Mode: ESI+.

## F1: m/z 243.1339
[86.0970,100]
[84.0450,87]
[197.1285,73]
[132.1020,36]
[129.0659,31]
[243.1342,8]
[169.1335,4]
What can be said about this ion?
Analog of Pyroglutamylvaline (CC(C)C(NC(=O)C1CCC(=O)N1)C(=O)O); mass difference +14.0157, +CH2. So [M+H]+ of C11H18N2O4. Suggests one more CH2 (methylated form or homolog). The scaffold is a hypothesis. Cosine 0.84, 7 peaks. Observed at 8.5 min.
Peak formulas, by exact mass: 84.0450: C4H6NO+ loss of C7H13NO3; 86.0970: C5H12N+ loss of C6H7NO4; 129.0659: C5H9N2O2+ loss of C6H10O2; 132.1020: C6H14NO2+ loss of C5H5NO2; 169.1335: C9H17N2O+ loss of C2H2O3; 197.1285: C10H17N2O2+ loss of CH2O2; 243.1342: C11H19N2O4+ (precursor)

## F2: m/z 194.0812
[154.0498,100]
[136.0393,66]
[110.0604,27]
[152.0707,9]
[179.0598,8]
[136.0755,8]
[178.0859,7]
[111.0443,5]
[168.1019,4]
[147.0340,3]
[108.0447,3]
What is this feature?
The ion is C10H12NO3+. Observed at 8.4 min.
Peak formulas, by exact mass: 110.0604: C6H8NO+ loss of C4H4O2; 111.0443: C6H7O2+ loss of C4H5NO; 136.0393: C7H6NO2+ loss of C3H6O; 136.0755: C8H10NO+ loss of C2H2O2; 152.0707: C8H10NO2+ loss of C2H2O; 154.0498: C7H8NO3+ loss of C3H4

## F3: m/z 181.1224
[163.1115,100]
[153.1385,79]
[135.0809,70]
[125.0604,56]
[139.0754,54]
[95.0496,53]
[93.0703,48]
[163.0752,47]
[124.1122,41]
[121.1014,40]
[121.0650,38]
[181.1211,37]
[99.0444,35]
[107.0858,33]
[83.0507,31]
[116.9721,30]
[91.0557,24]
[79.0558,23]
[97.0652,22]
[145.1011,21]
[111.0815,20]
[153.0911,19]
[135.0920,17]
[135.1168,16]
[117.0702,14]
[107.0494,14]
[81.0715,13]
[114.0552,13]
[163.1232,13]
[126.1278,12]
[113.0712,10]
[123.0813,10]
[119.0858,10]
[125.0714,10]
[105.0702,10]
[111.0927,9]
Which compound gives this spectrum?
The ion is C11H17O2+. Observed at 8.5 min.
Peak formulas, by exact mass: 93.0703: C7H9+ loss of C4H8O2; 95.0496: C6H7O+ loss of C5H10O; 97.0652: C6H9O+ loss of C5H8O; 99.0444: C5H7O2+ loss of C6H10; 105.0702: C8H9+ loss of C3H8O2; 107.0494: C7H7O+ loss of C4H10O; 107.0858: C8H11+ loss of C3H6O2; 111.0815: C7H11O+ loss of C4H6O; 117.0702: C9H9+ loss of C2H8O2; 119.0858: C9H11+ loss of C2H6O2; 121.0650: C8H9O+ loss of C3H8O; 121.1014: C9H13+ loss of C2H4O2; 123.0813: C8H11O+ loss of C3H6O; 125.0604: C7H9O2+ loss of C4H8; 135.0809: C9H11O+ loss of C2H6O; 135.1168: C10H15+ loss of CH2O2; 139.0754: C8H11O2+ loss of C3H6; 145.1011: C11H13+ loss of 2 H2O; 153.0911: C9H13O2+ loss of C2H4; 163.1115: C11H15O+ loss of H2O; 181.1211: C11H17O2+ (precursor)
Chance of each structure for C11H16O2 [M+H]+: Dihydroactinidiolide, CC1(C)CCCC2(C)OC(=O)C=C12 (0.31); 3,3-dimethyl-3a,4,5,6,7,7a-hexahydroindene-1,2-dione, CC1(C)C(=O)C(=O)C2CCCCC21 (0.06); 6-methyl-3-methylidene-1-oxaspiro[4.5]decan-2-one, C=C1CC2(CCCCC2C)OC1=O (0.05); other (0.58)

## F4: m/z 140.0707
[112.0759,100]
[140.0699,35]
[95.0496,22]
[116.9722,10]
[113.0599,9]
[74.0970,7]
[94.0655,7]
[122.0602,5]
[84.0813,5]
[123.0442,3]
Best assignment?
The ion is C7H10NO2+. Observed at 8.4 min.
Peak formulas, by exact mass: 84.0813: C5H10N+ loss of C2O2; 94.0655: C6H8N+ loss of CH2O2; 95.0496: C6H7O+ loss of CH3NO; 112.0759: C6H10NO+ loss of CO; 113.0599: C6H9O2+ loss of HCN; 122.0602: C7H8NO+ loss of H2O; 140.0699: C7H10NO2+ (precursor)

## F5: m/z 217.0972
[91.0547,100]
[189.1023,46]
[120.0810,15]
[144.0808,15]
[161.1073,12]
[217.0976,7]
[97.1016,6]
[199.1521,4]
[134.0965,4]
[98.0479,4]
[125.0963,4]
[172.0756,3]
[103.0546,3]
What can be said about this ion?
The ion is C12H13N2O2+. Observed at 8.6 min.
Peak formulas, by exact mass: 91.0547: C7H7+ loss of C5H6N2O2; 120.0810: C8H10N+ loss of C4H3NO2; 144.0808: C10H10N+ loss of C2H3NO2; 161.1073: C10H13N2+ loss of C2O2; 189.1023: C11H13N2O+ loss of CO; 217.0976: C12H13N2O2+ (precursor)

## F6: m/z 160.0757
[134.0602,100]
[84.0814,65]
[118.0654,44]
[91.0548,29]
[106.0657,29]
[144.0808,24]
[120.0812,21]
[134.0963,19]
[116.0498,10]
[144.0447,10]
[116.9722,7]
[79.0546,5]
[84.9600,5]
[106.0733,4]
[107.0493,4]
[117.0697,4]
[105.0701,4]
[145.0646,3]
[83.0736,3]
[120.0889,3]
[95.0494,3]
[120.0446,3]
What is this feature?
The ion is C10H10NO+. Observed at 8.4 min.
Peak formulas, by exact mass: 79.0546: C6H7+ loss of C4H3NO; 91.0548: C7H7+ loss of C3H3NO; 106.0657: C7H8N+ loss of C3H2O; 107.0493: C7H7O+ loss of C3H3N; 116.0498: C8H6N+ loss of C2H4O; 117.0697: C9H9+ loss of HNCO; 118.0654: C8H8N+ loss of C2H2O; 134.0602: C8H8NO+ loss of C2H2; 144.0447: C9H6NO+ loss of CH4

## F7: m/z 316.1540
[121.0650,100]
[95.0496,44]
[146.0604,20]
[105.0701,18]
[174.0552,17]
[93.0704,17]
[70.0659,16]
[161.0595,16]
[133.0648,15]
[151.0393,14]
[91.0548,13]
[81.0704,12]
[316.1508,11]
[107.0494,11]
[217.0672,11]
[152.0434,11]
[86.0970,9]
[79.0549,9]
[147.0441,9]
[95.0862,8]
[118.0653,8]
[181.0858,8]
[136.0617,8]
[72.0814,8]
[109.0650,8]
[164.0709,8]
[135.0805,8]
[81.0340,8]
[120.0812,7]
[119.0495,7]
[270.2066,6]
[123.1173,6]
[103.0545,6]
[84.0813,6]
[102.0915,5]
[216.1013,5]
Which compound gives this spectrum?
C18H22NO4+; most likely C18H21NO4 as [M+H]+. No structure assigned. Observed at 8.6 min.
Peak formulas, by exact mass: 70.0659: C4H8N+; 72.0814: C4H10N+; 79.0549: C6H7+; 81.0340: C5H5O+; 81.0704: C6H9+; 84.0813: C5H10N+; 86.0970: C5H12N+; 91.0548: C7H7+; 93.0704: C7H9+; 95.0496: C6H7O+; 95.0862: C7H11+; 102.0915: C5H12NO+; 103.0545: C8H7+; 105.0701: C8H9+; 107.0494: C7H7O+; 109.0650: C7H9O+; 118.0653: C8H8N+ loss of C10H14O4; 119.0495: C8H7O+ loss of C10H15NO3; 120.0812: C8H10N+ loss of C10H12O4; 121.0650: C8H9O+ loss of C10H13NO3; 123.1173: C9H15+ loss of C9H7NO4; 133.0648: C9H9O+ loss of C9H13NO3; 135.0805: C9H11O+ loss of C9H11NO3; 146.0604: C9H8NO+ loss of C9H14O3; 147.0441: C9H7O2+ loss of C9H15NO2; 151.0393: C8H7O3+ loss of C10H15NO; 161.0595: C10H9O2+ loss of C8H13NO2; 164.0709: C9H10NO2+ loss of C9H12O2; 174.0552: C10H8NO2+ loss of C8H14O2; 181.0858: C10H13O3+ loss of C8H9NO

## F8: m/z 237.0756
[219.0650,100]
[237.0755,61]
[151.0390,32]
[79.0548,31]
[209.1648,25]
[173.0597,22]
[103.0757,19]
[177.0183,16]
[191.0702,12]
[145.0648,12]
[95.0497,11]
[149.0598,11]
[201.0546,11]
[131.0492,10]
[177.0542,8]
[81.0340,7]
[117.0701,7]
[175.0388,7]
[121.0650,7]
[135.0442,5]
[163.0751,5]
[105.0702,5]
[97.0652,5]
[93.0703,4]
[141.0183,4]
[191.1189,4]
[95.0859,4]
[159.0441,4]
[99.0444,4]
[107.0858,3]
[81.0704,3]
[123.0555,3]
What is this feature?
C12H13O5+; most likely C12H12O5 as [M+H]+. No structure assigned. Observed at 8.4 min.
Peak formulas, by exact mass: 79.0548: C6H7+ loss of C6H6O5; 81.0340: C5H5O+ loss of C7H8O4; 93.0703: C7H9+ loss of C5H4O5; 95.0497: C6H7O+ loss of C6H6O4; 97.0652: C6H9O+ loss of C6H4O4; 105.0702: C8H9+ loss of C4H4O5; 117.0701: C9H9+ loss of C3H4O5; 121.0650: C8H9O+ loss of C4H4O4; 131.0492: C9H7O+ loss of C3H6O4; 135.0442: C8H7O2+ loss of C4H6O3; 141.0183: C6H5O4+ loss of C6H8O; 145.0648: C10H9O+ loss of C2H4O4; 149.0598: C9H9O2+ loss of C3H4O3; 151.0390: C8H7O3+ loss of C4H6O2; 163.0751: C10H11O2+ loss of C2H2O3; 173.0597: C11H9O2+ loss of CH2O2 + H2O; 175.0388: C10H7O3+ loss of C2H6O2; 177.0183: C9H5O4+ loss of C3H8O; 177.0542: C10H9O3+ loss of C2H4O2; 191.0702: C11H11O3+ loss of CH2O2; 201.0546: C12H9O3+ loss of 2 H2O; 219.0650: C12H11O4+ loss of H2O; 237.0755: C12H13O5+ (precursor)

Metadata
Mass spectrometer: Q Exactive
Medium: OBA agar
Extract: ethyl acetate
Run type: medium control
Project: Streptomyces scabiei 87.22 MYMm/YMSm/OBA positive and negative ionization mode
